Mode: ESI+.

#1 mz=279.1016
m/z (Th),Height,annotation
251.071,100.00,C16H11O3+
223.076,30.98,C15H11O2+
147.112,10.56,
149.024,10.17,C8H5O3+
147.099,8.07,
202.078,2.11,
-> The ion is C18H15O3+. RT = 17.4 min.
Ranked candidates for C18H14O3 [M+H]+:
- 2-ethoxy-3-phenylnaphthalene-1,4-dione, CCOC1=C(c2ccccc2)C(=O)c2ccccc2C1=O, p=0.17
- something else, p=0.83

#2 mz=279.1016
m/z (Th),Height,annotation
223.075,100.00,C15H11O2+
195.080,84.77,C14H11O+
167.085,79.39,C13H11+
149.023,32.47,C8H5O3+
147.109,23.51,
179.086,19.62,C14H11+
86.877,17.04,
231.958,16.60,
84.066,13.88,
57.049,13.49,
202.078,4.83,
-> The ion is C18H15O3+. RT = 17.5 min.
Ranked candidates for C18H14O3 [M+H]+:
- 2-ethoxy-3-phenylnaphthalene-1,4-dione, CCOC1=C(c2ccccc2)C(=O)c2ccccc2C1=O, p=0.25
- something else, p=0.75

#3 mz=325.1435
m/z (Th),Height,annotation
251.070,100.00,C16H11O3+
279.102,45.56,C18H15O3+
233.060,42.38,
251.104,35.18,
80.948,30.10,
110.960,15.81,
202.078,4.64,
-> Likely formula C20H20O4 ([M+H]+, ion C20H21O4+). RT = 17.5 min.
Ranked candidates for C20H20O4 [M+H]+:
- diethyl 2-benzhydrylidenepropanedioate, CCOC(=O)C(C(=O)OCC)=C(c1ccccc1)c1ccccc1, p=0.07
- diethyl (E)-2,3-diphenylbut-2-enedioate, CCOC(=O)C(=C(C(=O)OCC)c1ccccc1)c1ccccc1, p=0.04
- something else, p=0.89

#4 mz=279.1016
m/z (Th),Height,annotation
251.070,100.00,C16H11O3+
223.076,29.91,C15H11O2+
149.023,15.36,C8H5O3+
147.102,11.97,
202.078,2.49,
-> The ion is C18H15O3+. RT = 17.5 min.
Ranked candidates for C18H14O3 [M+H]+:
- 2-ethoxy-3-phenylnaphthalene-1,4-dione, CCOC1=C(c2ccccc2)C(=O)c2ccccc2C1=O, p=0.17
- something else, p=0.83

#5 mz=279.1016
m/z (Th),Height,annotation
223.075,100.00,C15H11O2+
195.081,99.37,C14H11O+
167.085,93.51,C13H11+
179.086,19.49,C14H11+
149.023,18.76,C8H5O3+
142.035,17.90,
171.014,15.75,
202.078,5.14,
-> The ion is C18H15O3+. RT = 17.6 min

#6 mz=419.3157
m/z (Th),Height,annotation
149.023,100.00,C8H5O3+
71.085,72.90,C5H11+
85.101,66.65,C6H13+
127.148,61.18,C9H19+
147.107,59.62,
147.095,39.62,
318.036,32.98,
147.119,28.86,
85.933,28.27,
308.725,27.15,
202.078,9.09,
-> Likely formula C26H42O4 ([M+H]+, ion C26H43O4+). Class: Benzene and substituted derivatives. RT = 17.7 min.
Ranked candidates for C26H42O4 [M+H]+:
- Diisononyl phthalate, CC(C)CCCCCCOC(=O)c1ccccc1C(=O)OCCCCCCC(C)C, p=0.21
- Maxacalcitol, C=C1C(=CC=C2CCCC3(C)C2CCC3C(C)OCCC(C)(C)O)CC(O)CC1O, p=0.06
- Bis(3,5,5-trimethylhexyl) phthalate, CC(CCOC(=O)c1ccccc1C(=O)OCCC(C)CC(C)(C)C)CC(C)(C)C, p=0.05
- bis(2-methyloctyl) benzene-1,2-dicarboxylate, CCCCCCC(C)COC(=O)c1ccccc1C(=O)OCC(C)CCCCCC, p=0.04
- bis(4,5-dimethylheptyl) benzene-1,2-dicarboxylate, CCC(C)C(C)CCCOC(=O)c1ccccc1C(=O)OCCCC(C)C(C)CC, p=0.04
- something else, p=0.60

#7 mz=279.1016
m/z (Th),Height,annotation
223.075,100.00,C15H11O2+
195.081,82.13,C14H11O+
167.085,72.66,C13H11+
149.023,35.60,C8H5O3+
147.102,18.81,
80.948,18.53,
127.877,14.18,
202.078,4.32,
-> The ion is C18H15O3+. RT = 17.7 min

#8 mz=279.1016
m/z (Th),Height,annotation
251.070,100.00,C16H11O3+
223.075,28.69,C15H11O2+
149.023,8.89,C8H5O3+
214.808,6.97,
126.082,6.46,
147.987,5.88,
202.078,2.01,
-> The ion is C18H15O3+. RT = 17.7 min

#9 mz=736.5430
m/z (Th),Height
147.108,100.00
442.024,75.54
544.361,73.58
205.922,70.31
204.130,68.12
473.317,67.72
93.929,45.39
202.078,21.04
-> No annotation. RT = 17.8 min

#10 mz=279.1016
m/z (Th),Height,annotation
223.075,100.00,C15H11O2+
195.080,75.63,C14H11O+
167.085,55.03,C13H11+
149.024,21.34,C8H5O3+
147.103,17.16,
233.060,15.36,
179.086,13.32,C14H11+
147.116,12.59,
202.078,3.50,
-> The ion is C18H15O3+. RT = 17.9 min.
Ranked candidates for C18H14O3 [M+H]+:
- 2-ethoxy-3-phenylnaphthalene-1,4-dione, CCOC1=C(c2ccccc2)C(=O)c2ccccc2C1=O, p=0.25
- something else, p=0.75

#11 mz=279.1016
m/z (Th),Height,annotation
251.070,100.00,C16H11O3+
223.075,35.55,C15H11O2+
149.023,15.83,C8H5O3+
233.061,12.21,
106.958,7.55,
80.948,6.62,
141.999,6.49,
265.039,6.07,
202.078,2.03,
-> Tentative composition C18H15O3+. RT = 17.9 min

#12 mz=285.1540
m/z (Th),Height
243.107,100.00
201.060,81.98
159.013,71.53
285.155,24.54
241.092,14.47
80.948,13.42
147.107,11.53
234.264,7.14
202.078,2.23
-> No annotation. RT = 17.9 min

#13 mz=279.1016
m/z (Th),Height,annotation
167.085,100.00,C13H11+
195.080,83.69,C14H11O+
223.075,83.20,C15H11O2+
179.086,20.41,C14H11+
149.023,19.37,C8H5O3+
59.029,18.18,
202.078,4.01,
-> The ion is C18H15O3+. RT = 18.0 min

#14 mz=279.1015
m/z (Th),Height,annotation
223.075,100.00,C15H11O2+
195.080,86.82,C14H11O+
167.085,64.70,C13H11+
149.023,32.03,C8H5O3+
233.060,24.33,
179.085,22.53,C14H11+
89.101,17.66,
124.928,16.65,
91.037,16.20,
202.078,4.85,
-> The ion is C18H15O3+. RT = 18.2 min

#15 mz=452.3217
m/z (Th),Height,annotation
163.133,100.00,C8H19O3+
89.059,89.40,C4H9O2+
155.070,69.73,C8H11O3+
145.122,66.06,C8H17O2+
217.107,31.03,C10H17O5+
80.948,22.69,
255.160,22.68,
173.081,22.41,C8H13O4+
74.096,22.17,
261.135,21.90,
309.052,20.25,
147.095,18.92,
202.078,6.23,
-> The ion is C22H46NO8+. RT = 18.2 min

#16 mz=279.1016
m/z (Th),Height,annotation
251.070,100.00,C16H11O3+
223.075,37.45,C15H11O2+
149.023,12.68,C8H5O3+
147.095,7.86,
147.108,7.37,
233.060,7.31,C16H9O2+
202.078,2.08,
-> Tentative composition C18H15O3+. RT = 18.3 min

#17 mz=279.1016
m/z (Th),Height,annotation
251.070,100.00,C16H11O3+
223.075,39.55,C15H11O2+
149.023,12.45,C8H5O3+
233.061,9.56,
267.020,6.64,
82.945,6.58,
-> Tentative composition C18H15O3+. RT = 18.4 min

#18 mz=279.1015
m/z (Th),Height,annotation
195.080,100.00,C14H11O+
223.076,98.73,C15H11O2+
167.085,97.12,C13H11+
149.023,39.45,C8H5O3+
147.102,18.27,
205.063,17.98,
221.134,16.85,
147.115,16.04,
202.078,5.09,
-> The ion is C18H15O3+. RT = 18.4 min

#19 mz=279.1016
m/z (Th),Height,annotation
251.070,100.00,C16H11O3+
223.076,34.84,C15H11O2+
233.060,13.78,
147.104,8.98,
149.023,8.76,C8H5O3+
146.018,6.87,
77.921,6.54,
-> Tentative composition C18H15O3+. RT = 18.5 min

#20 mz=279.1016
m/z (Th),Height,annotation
195.080,100.00,C14H11O+
223.075,69.04,C15H11O2+
167.085,65.43,C13H11+
149.023,26.90,C8H5O3+
233.061,15.26,
202.078,3.52,
-> The ion is C18H15O3+. RT = 18.5 min

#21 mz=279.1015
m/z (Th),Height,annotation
223.076,100.00,C15H11O2+
167.086,98.39,C13H11+
195.081,95.56,C14H11O+
149.023,28.71,C8H5O3+
147.098,20.01,
147.111,19.10,
155.100,15.65,
202.078,4.28,
-> The ion is C18H15O3+. RT = 18.6 min.
Ranked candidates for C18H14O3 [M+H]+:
- 2-ethoxy-3-phenylnaphthalene-1,4-dione, CCOC1=C(c2ccccc2)C(=O)c2ccccc2C1=O, p=0.25
- something else, p=0.75

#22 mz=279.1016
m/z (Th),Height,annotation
251.070,100.00,C16H11O3+
223.075,39.38,C15H11O2+
149.023,13.55,C8H5O3+
147.112,12.92,
147.099,12.19,
253.112,8.65,
202.078,2.03,
-> The ion is C18H15O3+. RT = 18.7 min

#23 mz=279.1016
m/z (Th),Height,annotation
195.080,100.00,C14H11O+
223.075,96.58,C15H11O2+
167.085,78.03,C13H11+
149.023,31.84,C8H5O3+
233.059,23.43,C16H9O2+
218.171,15.61,
118.107,14.86,
188.975,14.40,
84.080,14.38,
61.909,13.89,
202.078,4.34,
-> Level 4: C18H15O3+. RT = 18.8 min

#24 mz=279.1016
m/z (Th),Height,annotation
195.080,100.00,C14H11O+
167.085,86.28,C13H11+
223.076,60.30,C15H11O2+
149.023,27.91,C8H5O3+
147.112,20.34,
147.099,16.82,
77.992,13.48,
202.078,4.92,
-> The ion is C18H15O3+. RT = 18.9 min

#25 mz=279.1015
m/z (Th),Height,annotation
251.070,100.00,C16H11O3+
223.075,25.93,C15H11O2+
149.023,17.63,C8H5O3+
80.948,10.88,
147.103,8.42,
154.064,6.28,
-> Tentative composition C18H15O3+. RT = 18.9 min

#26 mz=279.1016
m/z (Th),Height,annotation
223.075,100.00,C15H11O2+
195.080,89.70,C14H11O+
167.086,88.28,C13H11+
149.023,21.53,C8H5O3+
233.062,15.83,
218.137,14.73,
202.078,4.23,
-> The ion is C18H15O3+. RT = 19.0 min

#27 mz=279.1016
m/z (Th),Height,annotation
251.070,100.00,C16H11O3+
223.075,37.74,C15H11O2+
149.023,18.09,C8H5O3+
233.060,17.25,C16H9O2+
200.027,7.84,
69.970,7.14,
202.078,2.20,
-> Tentative composition C18H15O3+. RT = 19.2 min

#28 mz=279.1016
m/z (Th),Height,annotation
195.080,100.00,C14H11O+
167.085,80.32,C13H11+
223.075,68.12,C15H11O2+
149.024,35.94,C8H5O3+
179.087,17.41,
82.944,17.13,
183.981,13.04,
208.820,12.40,
81.978,11.65,
202.078,3.98,
-> The ion is C18H15O3+. RT = 19.2 min.
Ranked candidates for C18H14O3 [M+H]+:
- 2-ethoxy-3-phenylnaphthalene-1,4-dione, CCOC1=C(c2ccccc2)C(=O)c2ccccc2C1=O, p=0.25
- something else, p=0.75

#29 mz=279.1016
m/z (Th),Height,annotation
223.075,100.00,C15H11O2+
195.080,68.85,C14H11O+
167.086,63.67,C13H11+
149.023,25.24,C8H5O3+
147.109,20.08,
202.078,3.48,
-> The ion is C18H15O3+. RT = 19.3 min

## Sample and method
Instrument: Orbitrap ID-X
Preparation in this study: Reverse phase Acquity HSS T3 column (2.1x150 mm, 1.8 um), ACN/water and IPA/ACN with ammonium formate and formic acid, 23 min gradient; Orbitrap ID-X, positive mode, MSn with ion trap MS3.
Method: reverse phase, positive mode, MS/MS without DDA, Orbitrap ID-X
Run type: pooled QC
Project: Komagataella phaffii lipids RP IDX
Keywords: yeast, RP, lipids
